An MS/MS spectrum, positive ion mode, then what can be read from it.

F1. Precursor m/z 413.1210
VS [50-100%]: 229.0473 [C11H10NaO4+] | S [15-50%]: 395.1105 [C20H20NaO7+ (loss of H2O)] | M [4-15%]: 377.0999	217.0110 [C9H6NaO5+]	230.0507	247.0579 [C11H12NaO5+]	396.1138
Result: C20H22NaO8+; most likely C20H22O8 as [M+Na]+. No structure assigned. Class: Linear 1,3-diarylpropanoids. Retention time: 300 s.
Possible structures for C20H22O8 [M+Na]+ (probability): Chresdihydrochalcone, COc1ccc(OC)c(C(O)C(C)C(=O)c2ccc(OC)c(C(=O)O)c2O)c1: 0.43 | something else: 0.57

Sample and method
Organism: Streptomyces sp.
Instrument: Q Exactive
Study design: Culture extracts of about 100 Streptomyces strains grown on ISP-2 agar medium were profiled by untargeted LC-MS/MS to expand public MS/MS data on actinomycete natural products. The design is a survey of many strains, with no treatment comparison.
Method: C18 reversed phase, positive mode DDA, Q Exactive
Medium: ISP-2 agar
Material: culture extract
Extract: methanol
Time: 14 days
Project: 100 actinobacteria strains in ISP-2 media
